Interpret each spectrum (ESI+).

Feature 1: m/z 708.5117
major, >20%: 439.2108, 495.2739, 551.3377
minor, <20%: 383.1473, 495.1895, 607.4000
Not annotated. Eluted at 968 s.

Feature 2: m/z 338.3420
major, >20%: 67.0541 [C5H7+], 69.0697 [C5H9+], 71.0853 [C5H11+], 81.0697 [C6H9+], 83.0853 [C6H11+], 93.0696 [C7H9+], 95.0854 [C7H11+], 97.0646 [C6H9O+], 97.1010 [C7H13+], 100.0755 [C5H10NO+], 107.0853 [C8H11+], 109.1011 [C8H13+], 111.0804 [C7H11O+], 114.0913 [C6H12NO+], 121.1012 [C9H13+], 135.1169 [C10H15+]
minor, <20%: 111.1166 [C8H15+], 149.1327 [C11H17+]
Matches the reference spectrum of FA 22:1 amide: C22H43NO, ion [M+H]+. The chain is known only by its carbons and double bonds. Belongs to fatty acid amide. Eluted at 934 s.

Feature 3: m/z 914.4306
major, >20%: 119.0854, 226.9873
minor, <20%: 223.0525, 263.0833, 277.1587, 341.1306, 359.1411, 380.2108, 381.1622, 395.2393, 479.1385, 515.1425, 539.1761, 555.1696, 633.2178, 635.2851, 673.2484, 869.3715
No annotation. Eluted at 1022 s.

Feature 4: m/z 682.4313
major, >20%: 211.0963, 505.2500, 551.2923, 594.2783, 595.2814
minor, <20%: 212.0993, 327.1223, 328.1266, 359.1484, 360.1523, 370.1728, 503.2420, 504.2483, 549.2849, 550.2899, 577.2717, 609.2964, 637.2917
No confident match or formula. Eluted at 1010 s.

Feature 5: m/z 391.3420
major, >20%: 89.0596, 149.0234
minor, <20%: 95.0851 [C7H11+], 122.1536, 126.0796, 133.0861, 154.9728, 170.1185, 176.9812, 247.9735
Ion C22H47O5+, likely [M+H]+ of C22H46O5; structure open. Class: Organooxygen compounds. Eluted at 960 s.
Ranked candidates for C22H46O5 [M+H]+: 0.48 2-[2-[2-(2-tetradecoxyethoxy)ethoxy]ethoxy]ethanol, CCCCCCCCCCCCCCOCCOCCOCCOCCO | 0.03 CCCCCCCCCCC(C)CCOCCOCCOCCOCCO (in silico) | 0.49 other

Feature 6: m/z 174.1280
major, >20%: 106.0650 [C7H8N+ (loss of C5H8)], 118.0650 [C8H8N+ (loss of C4H8)], 132.0807 [C9H10N+ (loss of C3H6)], 144.0808 [C10H10N+ (loss of C2H6)], 145.0887 [C10H11N+•], 159.1042 [C11H13N+•], 174.1280 [C12H16N+ precursor]
minor, <20%: 57.0698 [C4H9+], 67.0541, 79.0541 [C6H7+ (loss of C6H9N)], 81.0698, 86.0599, 91.0540 [C7H7+ (loss of C5H9N)], 95.0491, 117.0572 [C8H7N+•], 130.0651 [C9H8N+ (loss of C3H8)], 131.0730 [C9H9N+•], 158.0964 [C11H12N+ (loss of CH4)]
Level 2: 2,2,4-Trimethyl-1,2-dihydroquinoline | C12H15N | [M+H]+ | CC1=CC(C)(C)Nc2ccccc21. Belongs to Organoheterocyclic compounds / Quinolines and derivatives. Eluted at 967 s.

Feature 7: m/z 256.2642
major, >20%: 57.0698 [C4H9+], 74.0599 [C3H8NO+], 88.0755 [C4H10NO+], 102.0912 [C5H12NO+], 256.2643 [C16H34NO+ precursor]
minor, <20%: 55.0542 [C4H7+], 60.0443, 67.0541 [C5H7+], 69.0697 [C5H9+], 71.0854 [C5H11+], 81.0697 [C6H9+], 83.0856 [C6H11+], 85.1011 [C6H13+], 95.0852 [C7H11+], 97.1011 [C7H13+], 100.0757 [C5H10NO+], 116.1070 [C6H14NO+], 130.1227 [C7H16NO+]
[M+H]+ of Palmitamide (C16H33NO); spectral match. CCCCCCCCCCCCCCCC(N)=O Lipid shorthand: FA 16:0 amide. Chain, branch and double-bond positions are not determined. Belongs to Lipids and lipid-like molecules / Fatty Acyls. Eluted at 921 s.

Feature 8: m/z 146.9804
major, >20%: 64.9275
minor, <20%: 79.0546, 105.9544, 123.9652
Unknown. Eluted at 971 s.

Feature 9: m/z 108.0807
major, >20%: 67.0540 [C5H7+ (loss of C2H3N)], 108.0806 [C7H10N+ precursor]
minor, <20%: 65.0384 [C5H5+ (loss of C2H5N)], 79.0541 [C6H7+ (loss of CH3N)], 80.0495 [C5H6N+ (loss of C2H4)], 80.0575, 81.0697, 91.0541, 92.0493 [C6H6N+ (loss of CH4)], 92.0572, 93.0572 [C6H7N+•]
Ion formula C7H10N+; adduct and structure open. Class: Pyridines and derivatives. Eluted at 935 s.

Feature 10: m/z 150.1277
major, >20%: 135.1042 [C9H13N+•], 150.1277 [C10H16N+ precursor]
minor, <20%: 107.0727, 120.0810 [C8H10N+ (loss of C2H6)], 121.0884 [C8H11N+•], 134.0963 [C9H12N+ (loss of CH4)]
Ion formula C10H16N+; adduct and structure open. Eluted at 1033 s.

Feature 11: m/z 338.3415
major, >20%: 67.0541 [C5H7+], 69.0697 [C5H9+], 71.0854 [C5H11+], 81.0697 [C6H9+], 83.0854 [C6H11+], 93.0698 [C7H9+], 95.0854 [C7H11+], 97.0647 [C6H9O+], 97.1010 [C7H13+], 100.0756 [C5H10NO+], 107.0854 [C8H11+], 109.1011 [C8H13+], 114.0913 [C6H12NO+], 121.1012 [C9H13+], 135.1169 [C10H15+]
minor, <20%: 111.0804 [C7H11O+], 111.1167 [C8H15+], 149.1326 [C11H17+]
FA 22:1 amide, C22H43NO, [M+H]+ (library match). Double-bond position and branching are not determined. Compound class: fatty acid amide. Eluted at 1007 s.

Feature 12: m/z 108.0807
major, >20%: 108.0807 [C7H10N+ precursor]
minor, <20%: 65.0385 [C5H5+ (loss of C2H5N)], 67.0541 [C5H7+ (loss of C2H3N)], 79.0541 [C6H7+ (loss of CH3N)], 80.0493 [C5H6N+ (loss of C2H4)], 80.0576, 81.0700 [C6H9+ (loss of HCN)], 91.0538, 92.0493 [C6H6N+ (loss of CH4)], 92.0566, 93.0571 [C6H7N+•]
Ion formula C7H10N+; adduct and structure open. Class: Pyridines and derivatives. Eluted at 964 s.

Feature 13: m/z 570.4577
major, >20%: 89.0595 [C4H9O2+], 133.0859 [C6H13O3+]
minor, <20%: 87.0439 [C4H7O2+], 90.0630, 134.0893, 177.1125
Ion C29H64NO9+, likely [M+NH4]+ of C29H60O9; structure open. Class: Organooxygen compounds. Eluted at 1020 s.
Ranked candidates for C29H60O9 [M+NH4]+: 0.26 CCCCCCCCCCCC(C)OCCOCCOCCOCCOCCOCCOCCOCCO | 0.14 CCCCCCCCCCCCCOCCOCCOCCOCCOCCOCCOCCOCCO | 0.04 CCCCCCCCCCC(CC)OCCOCCOCCOCCOCCOCCOCCOCCO (in silico) | 0.03 CCCCCCC(CCCCCC)OCCOCCOCCOCCOCCOCCOCCOCCO (in silico) | 0.53 other

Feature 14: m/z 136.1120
major, >20%: 121.0886 [C8H11N+•], 136.1122 [C9H14N+ precursor]
minor, <20%: 55.0542, 67.0541 [C5H7+ (loss of C4H7N)], 68.0495 [C4H6N+ (loss of C5H8)], 79.0540 [C6H7+ (loss of C3H7N)], 80.0578, 91.0542 [C7H7+ (loss of C2H7N)], 93.0573, 93.0696 [C7H9+ (loss of C2H5N)], 95.0854, 109.0107, 109.0760, 119.0354, 120.0805
Ion formula C9H14N+; adduct and structure open. Eluted at 933 s.

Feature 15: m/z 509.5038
major, >20%: 254.2482 [C16H32NO+], 282.2799 [C18H36NO+]
minor, <20%: 226.2171, 253.2642 [C16H33N2+], 271.2751 [C16H35N2O+], 281.2960, 299.3066, 310.3111
Ion C32H65N2O2+, likely [M+H]+ of C32H64N2O2; structure open. Class: Fatty Acyls. Eluted at 1023 s.
Ranked candidates for C32H64N2O2 [M+H]+: 0.50 N-[2-(tetradecanoylamino)ethyl]hexadecanamide, CCCCCCCCCCCCCCCC(=O)NCCNC(=O)CCCCCCCCCCCCC | 0.50 other

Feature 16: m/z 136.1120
major, >20%: 121.0885 [C8H11N+•], 136.1121 [C9H14N+ precursor]
minor, <20%: 55.0177, 55.0541 [C4H7+ (loss of C5H7N)], 67.0540 [C5H7+ (loss of C4H7N)], 68.0493 [C4H6N+ (loss of C5H8)], 79.0540, 91.0540 [C7H7+ (loss of C2H7N)], 93.0569, 93.0696 [C7H9+ (loss of C2H5N)], 95.0854, 109.0106, 109.0758, 119.0347, 120.0808 [C8H10N+ (loss of CH4)]
Ion formula C9H14N+; adduct and structure open. Eluted at 955 s.

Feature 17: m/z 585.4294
major, >20%: 81.0696, 93.0696 [C7H9+], 95.0853 [C7H11+], 105.0696 [C8H9+], 107.0854 [C8H11+], 109.1010 [C8H13+], 119.0854 [C9H11+], 120.0888, 121.1010 [C9H13+], 133.1011 [C10H13+], 145.1011 [C11H13+], 146.1047, 147.1167 [C11H15+], 157.1009 [C12H13+], 159.1165 [C12H15+], 167.1069, 171.1168 [C13H15+], 197.1318 [C15H17+]
[M+H]+ of C40H56O3. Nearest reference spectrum Antheraxanthin, C(=CC(C)=CC=CC(C)=CC=CC=C(C)C=CC=C(C)C=CC1=C(C)CC(O)CC1(C)C)C12OC1(C)CC(O)CC2(C)C; the fit is partial, so an isomer is as likely. (Lipids and lipid-like molecules / Prenol lipids). Eluted at 962 s.

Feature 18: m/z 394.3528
major, >20%: 89.0595, 133.0859
minor, <20%: 151.0965 [C6H15O4+], 177.1122, 195.1229 [C8H19O5+]
Ion C21H48NO5+, likely [M+NH4]+ of C21H44O5; structure open. Class: Organooxygen compounds. Eluted at 990 s.
Ranked candidates for C21H44O5 [M+NH4]+: 0.13 2-[2-[2-(2-tridecoxyethoxy)ethoxy]ethoxy]ethanol, CCCCCCCCCCCCCOCCOCCOCCOCCO | 0.06 2-[2-[2-(2-tridecan-7-yloxyethoxy)ethoxy]ethoxy]ethanol, CCCCCCC(CCCCCC)OCCOCCOCCOCCO | 0.04 CCCCCCCCCCCC(C)OCCOCCOCCOCCO (in silico) | 0.77 other

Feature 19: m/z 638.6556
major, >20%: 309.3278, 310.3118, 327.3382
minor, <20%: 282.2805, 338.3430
No confident match or formula. Eluted at 1003 s.

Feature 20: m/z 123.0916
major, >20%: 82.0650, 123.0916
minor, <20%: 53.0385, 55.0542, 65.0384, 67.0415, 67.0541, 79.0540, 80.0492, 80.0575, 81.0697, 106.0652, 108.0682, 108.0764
No annotation. Eluted at 949 s.

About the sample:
Organism: Piper
Mass spectrometer: Orbitrap ID-X
Preparation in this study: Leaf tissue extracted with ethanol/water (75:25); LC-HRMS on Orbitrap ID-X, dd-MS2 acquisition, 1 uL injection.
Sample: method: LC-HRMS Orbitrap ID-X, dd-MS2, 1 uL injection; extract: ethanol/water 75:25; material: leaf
Study: Piper Plants LC-HRMS Screening
MassIVE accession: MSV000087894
